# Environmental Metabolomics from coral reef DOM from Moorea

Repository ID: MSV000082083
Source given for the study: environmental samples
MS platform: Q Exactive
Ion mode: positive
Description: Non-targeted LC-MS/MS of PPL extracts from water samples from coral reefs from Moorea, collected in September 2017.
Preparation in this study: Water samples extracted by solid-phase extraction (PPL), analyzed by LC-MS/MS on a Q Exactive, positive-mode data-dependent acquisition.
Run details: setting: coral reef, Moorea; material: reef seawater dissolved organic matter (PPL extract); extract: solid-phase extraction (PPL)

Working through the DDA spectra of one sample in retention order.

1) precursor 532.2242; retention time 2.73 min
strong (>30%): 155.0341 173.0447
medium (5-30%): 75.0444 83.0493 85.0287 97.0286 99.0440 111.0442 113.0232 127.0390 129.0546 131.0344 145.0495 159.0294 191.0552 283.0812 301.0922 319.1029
Likely formula C20H34O15 ([M+NH4]+, ion C20H38NO15+). Estimated probability 1.00.
Peaks: m/z 75.0444 C3H7O2+; m/z 83.0493 C5H7O+; m/z 85.0287 C4H5O2+; m/z 97.0286 C5H5O2+; m/z 99.0440 C5H7O2+; m/z 111.0442 C6H7O2+; m/z 113.0232 C5H5O3+; m/z 127.0390 C6H7O3+; m/z 129.0546 C6H9O3+; m/z 131.0344 C5H7O4+; m/z 145.0495 C6H9O4+; m/z 155.0341 C7H7O4+; m/z 159.0294 C6H7O5+; m/z 173.0447 C7H9O5+; m/z 191.0552 C7H11O6+; m/z 283.0812 C13H15O7+

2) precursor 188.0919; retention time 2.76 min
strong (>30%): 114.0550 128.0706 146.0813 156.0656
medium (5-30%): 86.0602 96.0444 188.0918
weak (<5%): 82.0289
The ion is C8H14NO4+. Estimated probability 1.00.
Peaks: m/z 82.0289 C4H4NO+ (loss of C4H10O3); m/z 86.0602 C4H8NO+ (loss of C4H6O3); m/z 96.0444 C5H6NO+ (loss of C3H8O3); m/z 114.0550 C5H8NO2+ (loss of C3H6O2); m/z 128.0706 C6H10NO2+ (loss of C2H4O2); m/z 146.0813 C6H12NO3+ (loss of C2H2O); m/z 156.0656 C7H10NO3+ (loss of CH4O); m/z 188.0918 C8H14NO4+ precursor

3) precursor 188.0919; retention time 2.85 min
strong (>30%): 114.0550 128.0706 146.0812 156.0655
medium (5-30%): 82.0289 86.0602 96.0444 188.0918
The ion is C8H14NO4+. Estimated probability 1.00.
Peaks: m/z 82.0289 C4H4NO+ (loss of C4H10O3); m/z 86.0602 C4H8NO+ (loss of C4H6O3); m/z 96.0444 C5H6NO+ (loss of C3H8O3); m/z 114.0550 C5H8NO2+ (loss of C3H6O2); m/z 128.0706 C6H10NO2+ (loss of C2H4O2); m/z 146.0812 C6H12NO3+ (loss of C2H2O); m/z 156.0655 C7H10NO3+ (loss of CH4O); m/z 188.0918 C8H14NO4+ precursor

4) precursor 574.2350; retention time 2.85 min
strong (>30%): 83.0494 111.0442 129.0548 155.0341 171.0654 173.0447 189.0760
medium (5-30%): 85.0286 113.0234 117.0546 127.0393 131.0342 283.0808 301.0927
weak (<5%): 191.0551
Likely formula C22H36O16 ([M+NH4]+, ion C22H40NO16+). Likely class: Organooxygen compounds. Estimated probability 0.99.
Peaks: m/z 83.0494 C5H7O+; m/z 85.0286 C4H5O2+; m/z 111.0442 C6H7O2+; m/z 113.0234 C5H5O3+; m/z 117.0546 C5H9O3+; m/z 127.0393 C6H7O3+; m/z 129.0548 C6H9O3+; m/z 131.0342 C5H7O4+; m/z 155.0341 C7H7O4+; m/z 171.0654 C8H11O4+; m/z 173.0447 C7H9O5+; m/z 189.0760 C8H13O5+; m/z 191.0551 C7H11O6+; m/z 283.0808 C13H15O7+; m/z 301.0927 C13H17O8+

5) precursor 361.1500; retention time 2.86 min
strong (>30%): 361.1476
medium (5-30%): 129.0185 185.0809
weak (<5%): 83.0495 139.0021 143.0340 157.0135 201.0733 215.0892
Best formula C16H24O9 as [M+H]+; not identified further.
Peaks: m/z 83.0495 C5H7O+; m/z 129.0185 C5H5O4+; m/z 143.0340 C6H7O4+; m/z 157.0135 C6H5O5+; m/z 185.0809 C9H13O4+ (loss of C7H12O5); m/z 361.1476 C16H25O9+ precursor

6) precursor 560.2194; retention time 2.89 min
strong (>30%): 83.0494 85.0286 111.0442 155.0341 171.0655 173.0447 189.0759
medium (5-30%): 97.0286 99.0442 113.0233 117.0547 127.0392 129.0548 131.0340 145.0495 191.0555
Likely formula C21H34O16 ([M+NH4]+, ion C21H38NO16+). Likely class: Organooxygen compounds. Estimated probability 1.00.
Peaks: m/z 83.0494 C5H7O+; m/z 85.0286 C4H5O2+; m/z 97.0286 C5H5O2+; m/z 99.0442 C5H7O2+; m/z 111.0442 C6H7O2+; m/z 113.0233 C5H5O3+; m/z 117.0547 C5H9O3+; m/z 127.0392 C6H7O3+; m/z 129.0548 C6H9O3+; m/z 131.0340 C5H7O4+; m/z 145.0495 C6H9O4+; m/z 155.0341 C7H7O4+; m/z 171.0655 C8H11O4+; m/z 173.0447 C7H9O5+; m/z 189.0759 C8H13O5+; m/z 191.0555 C7H11O6+

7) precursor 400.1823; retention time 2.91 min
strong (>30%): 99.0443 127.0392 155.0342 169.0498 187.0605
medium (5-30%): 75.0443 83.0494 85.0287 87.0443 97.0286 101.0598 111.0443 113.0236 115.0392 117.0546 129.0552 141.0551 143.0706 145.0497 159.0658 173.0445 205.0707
Likely formula C15H26O11 ([M+NH4]+, ion C15H30NO11+). Estimated probability 0.96.
Peaks: m/z 75.0443 C3H7O2+; m/z 83.0494 C5H7O+; m/z 85.0287 C4H5O2+; m/z 87.0443 C4H7O2+; m/z 97.0286 C5H5O2+; m/z 99.0443 C5H7O2+; m/z 101.0598 C5H9O2+; m/z 111.0443 C6H7O2+; m/z 113.0236 C5H5O3+; m/z 115.0392 C5H7O3+; m/z 117.0546 C5H9O3+; m/z 127.0392 C6H7O3+; m/z 129.0552 C6H9O3+; m/z 141.0551 C7H9O3+; m/z 143.0706 C7H11O3+; m/z 145.0497 C6H9O4+; m/z 155.0342 C7H7O4+; m/z 159.0658 C7H11O4+; m/z 169.0498 C8H9O4+; m/z 173.0445 C7H9O5+; m/z 187.0605 C8H11O5+; m/z 205.0707 C8H13O6+ (loss of C7H17NO5)

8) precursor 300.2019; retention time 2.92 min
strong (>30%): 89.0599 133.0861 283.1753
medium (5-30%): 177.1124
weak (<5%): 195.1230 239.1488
Hexaethylene glycol, OCCOCCOCCOCCOCCOCCO; C12H26O7, [M+NH4]+. No standard was run. Likely class: Organooxygen compounds. Estimated probability 0.95.
Ranked candidates for C12H26O7 [M+NH4]+: Hexaethylene glycol, OCCOCCOCCOCCOCCOCCO, p=95%; other, p=5%
Peaks: m/z 89.0599 C4H9O2+ (piece *CCOCCO); m/z 133.0861 C6H13O3+ (piece *CCOCCOCCO); m/z 195.1230 C8H19O5+ (piece *OCCOCCOCCOCCO); m/z 239.1488 C10H23O6+ (piece *OCCOCCOCCOCCOCCO); m/z 283.1753 C12H27O7+ (loss of NH3)

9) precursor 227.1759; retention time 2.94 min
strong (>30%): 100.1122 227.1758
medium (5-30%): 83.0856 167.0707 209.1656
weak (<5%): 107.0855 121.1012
The ion is C12H23N2O2+. Estimated probability 1.00.
Peaks: m/z 83.0856 C6H11+ (loss of C6H12N2O2); m/z 100.1122 C6H14N+ (loss of C6H9NO2); m/z 107.0855 C8H11+ (loss of C4H12N2O2); m/z 121.1012 C9H13+ (loss of C3H10N2O2); m/z 209.1656 C12H21N2O+ (loss of H2O); m/z 227.1758 C12H23N2O2+ precursor

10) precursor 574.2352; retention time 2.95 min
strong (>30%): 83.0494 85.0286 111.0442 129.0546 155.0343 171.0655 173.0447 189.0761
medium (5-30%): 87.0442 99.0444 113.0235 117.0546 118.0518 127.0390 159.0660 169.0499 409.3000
Likely formula C22H36O16 ([M+NH4]+, ion C22H40NO16+). Likely class: Organooxygen compounds. Estimated probability 0.99.
Peaks: m/z 83.0494 C5H7O+; m/z 85.0286 C4H5O2+; m/z 87.0442 C4H7O2+; m/z 99.0444 C5H7O2+; m/z 111.0442 C6H7O2+; m/z 113.0235 C5H5O3+; m/z 117.0546 C5H9O3+; m/z 127.0390 C6H7O3+; m/z 129.0546 C6H9O3+; m/z 155.0343 C7H7O4+; m/z 159.0660 C7H11O4+; m/z 169.0499 C8H9O4+; m/z 171.0655 C8H11O4+; m/z 173.0447 C7H9O5+; m/z 189.0761 C8H13O5+

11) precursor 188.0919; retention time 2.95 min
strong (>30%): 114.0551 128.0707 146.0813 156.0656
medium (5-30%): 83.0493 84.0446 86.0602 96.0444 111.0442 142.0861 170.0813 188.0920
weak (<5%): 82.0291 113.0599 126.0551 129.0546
The ion is C8H14NO4+. Likely class: Organooxygen compounds. Estimated probability 1.00.
Peaks: m/z 82.0291 C4H4NO+ (loss of C4H10O3); m/z 83.0493 C5H7O+ (loss of C3H7NO3); m/z 84.0446 C4H6NO+ (loss of C4H8O3); m/z 86.0602 C4H8NO+ (loss of C4H6O3); m/z 96.0444 C5H6NO+ (loss of C3H8O3); m/z 111.0442 C6H7O2+ (loss of C2H7NO2); m/z 113.0599 C6H9O2+ (loss of C2H5NO2); m/z 114.0551 C5H8NO2+ (loss of C3H6O2); m/z 126.0551 C6H8NO2+ (loss of C2H6O2); m/z 128.0707 C6H10NO2+ (loss of C2H4O2); m/z 129.0546 C6H9O3+ (loss of C2H5NO); m/z 142.0861 C7H12NO2+ (loss of CH2O2); m/z 146.0813 C6H12NO3+ (loss of C2H2O); m/z 156.0656 C7H10NO3+ (loss of CH4O); m/z 170.0813 C8H12NO3+ (loss of H2O); m/z 188.0920 C8H14NO4+ precursor

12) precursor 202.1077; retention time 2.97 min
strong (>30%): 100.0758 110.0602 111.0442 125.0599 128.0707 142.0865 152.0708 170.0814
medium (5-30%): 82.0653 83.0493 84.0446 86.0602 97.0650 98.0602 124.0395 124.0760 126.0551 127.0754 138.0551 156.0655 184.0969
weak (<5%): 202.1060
The ion is C9H16NO4+. Estimated probability 1.00.
Peaks: m/z 82.0653 C5H8N+ (loss of C4H8O4); m/z 83.0493 C5H7O+ (loss of C4H9NO3); m/z 84.0446 C4H6NO+ (loss of C5H10O3); m/z 86.0602 C4H8NO+ (loss of C5H8O3); m/z 97.0650 C6H9O+ (loss of C3H7NO3); m/z 98.0602 C5H8NO+ (loss of C4H8O3); m/z 100.0758 C5H10NO+ (loss of C4H6O3); m/z 110.0602 C6H8NO+ (loss of C3H8O3); m/z 111.0442 C6H7O2+ (loss of C3H9NO2); m/z 124.0395 C6H6NO2+ (loss of C3H10O2); m/z 124.0760 C7H10NO+ (loss of C2H6O3); m/z 125.0599 C7H9O2+ (loss of C2H7NO2); m/z 126.0551 C6H8NO2+ (loss of C3H8O2); m/z 127.0754 C7H11O2+ (loss of C2H5NO2); m/z 128.0707 C6H10NO2+ (loss of C3H6O2); m/z 138.0551 C7H8NO2+ (loss of C2H8O2); m/z 142.0865 C7H12NO2+ (loss of C2H4O2); m/z 152.0708 C8H10NO2+ (loss of CH6O2); m/z 156.0655 C7H10NO3+ (loss of C2H6O); m/z 170.0814 C8H12NO3+ (loss of CH4O); m/z 184.0969 C9H14NO3+ (loss of H2O); m/z 202.1060 C9H16NO4+ precursor
